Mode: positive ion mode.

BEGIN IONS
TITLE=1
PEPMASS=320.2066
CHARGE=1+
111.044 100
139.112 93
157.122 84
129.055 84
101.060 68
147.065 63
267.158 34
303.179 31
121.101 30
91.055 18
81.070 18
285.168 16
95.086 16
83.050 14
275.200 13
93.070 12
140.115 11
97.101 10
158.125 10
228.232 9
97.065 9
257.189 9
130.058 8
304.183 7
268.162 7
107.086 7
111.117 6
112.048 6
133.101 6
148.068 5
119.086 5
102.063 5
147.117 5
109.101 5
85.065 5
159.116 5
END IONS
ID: The ion is C15H30NO6+. Elutes at 239 s.

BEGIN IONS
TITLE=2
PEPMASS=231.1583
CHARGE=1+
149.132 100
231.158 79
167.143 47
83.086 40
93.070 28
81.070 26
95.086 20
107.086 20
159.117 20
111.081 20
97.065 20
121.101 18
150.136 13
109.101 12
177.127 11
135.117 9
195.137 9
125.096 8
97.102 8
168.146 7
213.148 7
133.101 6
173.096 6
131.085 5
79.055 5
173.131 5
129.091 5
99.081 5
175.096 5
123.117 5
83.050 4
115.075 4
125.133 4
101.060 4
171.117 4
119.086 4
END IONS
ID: Assigned ions: 167.143 C11H19O+, 149.132 C11H17+, 93.070 C7H9+, 83.086 C6H11+. Neutral formula C12H22O4 ([M+H]+); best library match Dodecanedioic acid, SMILES O=C(O)CCCCCCCCCCC(=O)O. Shorthand FA 12:1;O2. Chain isomers are possible. Compound class: Fatty Acyls. Elutes at 239 s.

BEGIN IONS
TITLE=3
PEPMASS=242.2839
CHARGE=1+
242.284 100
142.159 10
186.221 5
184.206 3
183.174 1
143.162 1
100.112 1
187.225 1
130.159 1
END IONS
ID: Assigned ions: 186.221 C12H28N+, 142.159 C9H20N+. Tetrabutylammonium, CCCC[N+](CCCC)(CCCC)CCCC; C16H36N, [M]+. No standard was run. Likely class: Organonitrogen compounds. Elutes at 240 s.
Possible structures for C16H36N [M]+ (probability): Tetrabutylammonium, CCCC[N+](CCCC)(CCCC)CCCC: 96% | none of these: 4%

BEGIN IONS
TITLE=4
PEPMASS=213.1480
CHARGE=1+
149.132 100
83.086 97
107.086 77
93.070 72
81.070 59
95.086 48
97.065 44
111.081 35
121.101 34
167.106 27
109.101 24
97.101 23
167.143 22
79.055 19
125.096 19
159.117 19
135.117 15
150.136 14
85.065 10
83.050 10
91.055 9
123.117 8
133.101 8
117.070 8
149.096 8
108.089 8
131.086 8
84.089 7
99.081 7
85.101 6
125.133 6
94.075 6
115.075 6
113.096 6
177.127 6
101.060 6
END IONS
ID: Assigned ions: 149.132 C11H17+, 107.086 C8H11+, 83.086 C6H11+. The ion is C12H21O3+. Elutes at 241 s.

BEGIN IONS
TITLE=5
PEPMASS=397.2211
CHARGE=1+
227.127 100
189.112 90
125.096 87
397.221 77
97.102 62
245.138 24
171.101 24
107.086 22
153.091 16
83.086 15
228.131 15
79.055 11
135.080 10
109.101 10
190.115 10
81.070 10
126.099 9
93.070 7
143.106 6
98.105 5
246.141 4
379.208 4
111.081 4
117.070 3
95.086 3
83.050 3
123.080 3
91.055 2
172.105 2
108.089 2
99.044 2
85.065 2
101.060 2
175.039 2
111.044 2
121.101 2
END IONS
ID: Best ion formula, uncertain: C21H33O7+. This ion alone may not settle the call. Elutes at 243 s.

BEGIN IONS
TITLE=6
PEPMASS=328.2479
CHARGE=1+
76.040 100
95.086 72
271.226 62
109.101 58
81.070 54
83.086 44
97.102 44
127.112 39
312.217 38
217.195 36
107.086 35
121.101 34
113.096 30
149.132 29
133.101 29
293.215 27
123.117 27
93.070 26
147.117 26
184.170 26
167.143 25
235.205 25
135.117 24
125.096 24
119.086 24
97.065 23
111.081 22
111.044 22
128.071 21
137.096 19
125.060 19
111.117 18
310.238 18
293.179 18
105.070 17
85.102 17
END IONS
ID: Fragments: 271.226 C16H31O3+, 95.086 C7H11+, 76.040 C2H6NO2+. The ion is C18H34NO4+. Likely class: Carboxylic acids and derivatives. Elutes at 243 s.

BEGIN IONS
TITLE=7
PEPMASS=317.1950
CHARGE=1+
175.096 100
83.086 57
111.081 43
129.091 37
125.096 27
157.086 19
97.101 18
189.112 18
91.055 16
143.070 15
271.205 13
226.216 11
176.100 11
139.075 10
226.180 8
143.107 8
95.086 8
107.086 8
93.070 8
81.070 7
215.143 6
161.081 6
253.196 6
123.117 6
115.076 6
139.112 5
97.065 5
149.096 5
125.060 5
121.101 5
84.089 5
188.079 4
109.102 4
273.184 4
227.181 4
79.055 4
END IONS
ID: Likely formula C16H28O6 ([M+H]+, ion C16H29O6+). Elutes at 251 s.

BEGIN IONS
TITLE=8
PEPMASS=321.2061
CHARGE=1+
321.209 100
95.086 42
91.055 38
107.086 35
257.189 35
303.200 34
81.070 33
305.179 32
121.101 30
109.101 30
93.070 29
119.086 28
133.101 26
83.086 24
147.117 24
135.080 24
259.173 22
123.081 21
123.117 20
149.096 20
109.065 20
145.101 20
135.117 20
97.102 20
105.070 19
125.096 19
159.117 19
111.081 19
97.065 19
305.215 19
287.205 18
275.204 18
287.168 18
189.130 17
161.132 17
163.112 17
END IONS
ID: Main product ions: 95.086 C7H11+, 91.055 C7H7+. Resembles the [M+H-2H2O]+ spectrum of FA 18:2;O3 (m/z 293.2111); the precursor differs by +CO. (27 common, 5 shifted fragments) Ion formula C19H29O4+. The scaffold is a hypothesis. Elutes at 252 s.

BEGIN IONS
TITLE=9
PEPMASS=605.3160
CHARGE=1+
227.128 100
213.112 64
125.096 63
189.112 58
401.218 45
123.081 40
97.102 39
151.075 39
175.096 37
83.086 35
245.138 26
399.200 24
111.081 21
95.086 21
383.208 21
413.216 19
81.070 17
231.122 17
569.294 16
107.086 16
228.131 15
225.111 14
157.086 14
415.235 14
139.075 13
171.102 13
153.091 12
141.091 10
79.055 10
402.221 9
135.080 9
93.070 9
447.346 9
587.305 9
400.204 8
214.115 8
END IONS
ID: Fragments: 401.218 C20H33O8+, 227.128 C12H19O4+, 213.112 C11H17O4+, 189.112 C9H17O4+. Best formula C29H48O13 as [M+H]+; not identified further. Elutes at 254 s.

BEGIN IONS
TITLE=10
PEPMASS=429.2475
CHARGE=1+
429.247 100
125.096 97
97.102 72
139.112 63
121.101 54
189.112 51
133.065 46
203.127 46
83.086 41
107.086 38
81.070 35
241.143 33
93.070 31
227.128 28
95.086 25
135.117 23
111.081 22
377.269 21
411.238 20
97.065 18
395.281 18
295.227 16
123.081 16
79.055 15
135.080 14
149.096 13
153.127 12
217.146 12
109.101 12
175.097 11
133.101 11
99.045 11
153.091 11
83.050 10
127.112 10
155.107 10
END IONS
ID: Main product ions: 139.112 C9H15O+, 121.101 C9H13+, 97.102 C7H13+. The ion is C22H37O8+. Elutes at 255 s.

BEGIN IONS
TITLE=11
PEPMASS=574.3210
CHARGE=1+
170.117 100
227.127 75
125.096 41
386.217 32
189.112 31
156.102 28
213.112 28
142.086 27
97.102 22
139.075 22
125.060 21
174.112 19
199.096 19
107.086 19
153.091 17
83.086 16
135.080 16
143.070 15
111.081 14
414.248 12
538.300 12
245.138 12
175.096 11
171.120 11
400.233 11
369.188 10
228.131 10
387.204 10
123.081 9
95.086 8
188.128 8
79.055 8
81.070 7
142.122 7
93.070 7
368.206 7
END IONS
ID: Fragment formulas: 386.217 C19H32NO7+, 227.127 C12H19O4+, 213.112 C11H17O4+, 189.112 C9H17O4+, 170.117 C9H16NO2+, 156.102 C8H14NO2+. Likely formula C28H47NO11 ([M+H]+, ion C28H48NO11+). Likely class: Glycerolipids. Elutes at 256 s.

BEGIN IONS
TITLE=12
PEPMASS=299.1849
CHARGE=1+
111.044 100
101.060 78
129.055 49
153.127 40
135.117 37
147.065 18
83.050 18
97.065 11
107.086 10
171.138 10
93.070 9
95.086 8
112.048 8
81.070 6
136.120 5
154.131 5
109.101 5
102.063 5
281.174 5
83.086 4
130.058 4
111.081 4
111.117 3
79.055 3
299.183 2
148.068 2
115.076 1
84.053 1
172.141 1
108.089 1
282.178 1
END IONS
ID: Peaks explained: 153.127 C10H17O+, 129.055 C6H9O3+, 111.044 C6H7O2+, 101.060 C5H9O2+. The ion is C16H27O5+. Elutes at 256 s.

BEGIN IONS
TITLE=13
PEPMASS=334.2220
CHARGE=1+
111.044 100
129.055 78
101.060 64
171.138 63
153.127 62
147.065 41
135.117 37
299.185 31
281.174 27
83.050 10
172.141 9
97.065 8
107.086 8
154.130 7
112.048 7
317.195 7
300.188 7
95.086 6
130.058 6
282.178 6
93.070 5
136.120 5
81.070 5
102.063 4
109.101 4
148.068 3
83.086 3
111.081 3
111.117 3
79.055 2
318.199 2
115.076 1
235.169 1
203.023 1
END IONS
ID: Peaks explained: 129.055 C6H9O3+, 111.044 C6H7O2+. Likely formula C16H28O6 ([M+NH4]+, ion C16H32NO6+). Elutes at 257 s.
Possible structures for C16H28O6 [M+NH4]+ (probability): O=C(O)CCCCCCCCCOC(=O)CCCCC(=O)O (in silico): 17% | none of these: 83%

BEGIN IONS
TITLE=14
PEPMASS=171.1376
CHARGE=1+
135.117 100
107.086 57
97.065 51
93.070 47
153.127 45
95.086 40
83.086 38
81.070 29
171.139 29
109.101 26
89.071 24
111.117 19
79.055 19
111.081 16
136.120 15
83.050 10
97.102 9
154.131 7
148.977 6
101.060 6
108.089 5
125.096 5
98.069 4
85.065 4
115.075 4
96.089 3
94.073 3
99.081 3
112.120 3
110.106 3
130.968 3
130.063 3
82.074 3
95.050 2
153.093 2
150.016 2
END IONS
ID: The ion is C10H19O2+. Possibly an in-source product of scan 13. Elutes at 257 s.

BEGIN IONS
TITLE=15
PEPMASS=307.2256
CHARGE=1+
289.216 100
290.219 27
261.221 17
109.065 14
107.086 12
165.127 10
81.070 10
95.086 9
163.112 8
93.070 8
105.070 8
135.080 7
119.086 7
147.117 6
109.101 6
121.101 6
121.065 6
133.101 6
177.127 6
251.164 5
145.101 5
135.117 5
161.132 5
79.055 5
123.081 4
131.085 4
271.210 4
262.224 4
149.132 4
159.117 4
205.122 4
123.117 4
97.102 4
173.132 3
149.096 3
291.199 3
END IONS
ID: Assigned ions: 289.216 C19H29O2+, 261.221 C18H29O+. The ion is C19H31O3+. Elutes at 265 s.

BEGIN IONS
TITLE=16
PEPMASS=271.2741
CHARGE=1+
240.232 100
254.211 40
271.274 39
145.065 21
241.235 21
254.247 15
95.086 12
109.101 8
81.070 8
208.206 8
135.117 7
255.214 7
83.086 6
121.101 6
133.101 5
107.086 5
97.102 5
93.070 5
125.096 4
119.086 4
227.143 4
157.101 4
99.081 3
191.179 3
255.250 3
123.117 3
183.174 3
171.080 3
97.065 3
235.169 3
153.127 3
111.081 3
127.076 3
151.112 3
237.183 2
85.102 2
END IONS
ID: Likely formula C16H34N2O ([M+H]+, ion C16H35N2O+). Elutes at 265 s.
Possible structures for C16H34N2O [M+H]+ (probability): N-[3-(methylamino)propyl]dodecanamide, CCCCCCCCCCCC(=O)NCCCNC: 25% | none of these: 75%

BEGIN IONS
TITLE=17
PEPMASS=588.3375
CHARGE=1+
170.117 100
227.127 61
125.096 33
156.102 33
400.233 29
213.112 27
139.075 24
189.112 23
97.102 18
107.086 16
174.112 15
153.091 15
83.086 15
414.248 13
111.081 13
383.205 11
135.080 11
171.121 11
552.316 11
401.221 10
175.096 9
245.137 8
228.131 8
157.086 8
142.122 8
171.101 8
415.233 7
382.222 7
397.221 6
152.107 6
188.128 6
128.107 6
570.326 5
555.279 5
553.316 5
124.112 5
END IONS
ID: Main product ions: 227.127 C12H19O4+, 170.117 C9H16NO2+. Best ion formula, uncertain: C29H50NO11+. Elutes at 266 s.

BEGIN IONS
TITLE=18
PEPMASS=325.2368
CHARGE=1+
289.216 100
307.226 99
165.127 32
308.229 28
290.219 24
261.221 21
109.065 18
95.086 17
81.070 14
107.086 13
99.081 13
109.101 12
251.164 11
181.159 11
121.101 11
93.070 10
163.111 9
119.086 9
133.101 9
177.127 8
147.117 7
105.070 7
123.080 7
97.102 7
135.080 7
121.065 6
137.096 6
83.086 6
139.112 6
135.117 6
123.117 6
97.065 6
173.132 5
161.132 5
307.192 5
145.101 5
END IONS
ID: Level 3: related to FA 18:2;O, with +CO (+27.9949 Da). 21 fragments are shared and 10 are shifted. Formula C19H32O4, [M+H]+. Treat the relationship as a lead only. Elutes at 267 s.

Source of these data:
Listed for the study as a whole: Homo sapiens, environmental samples
Mass spectrometer: Orbitrap (Q-Exactive)
Preparation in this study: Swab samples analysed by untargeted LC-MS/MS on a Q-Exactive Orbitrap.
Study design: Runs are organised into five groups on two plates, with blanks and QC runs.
Material: swab
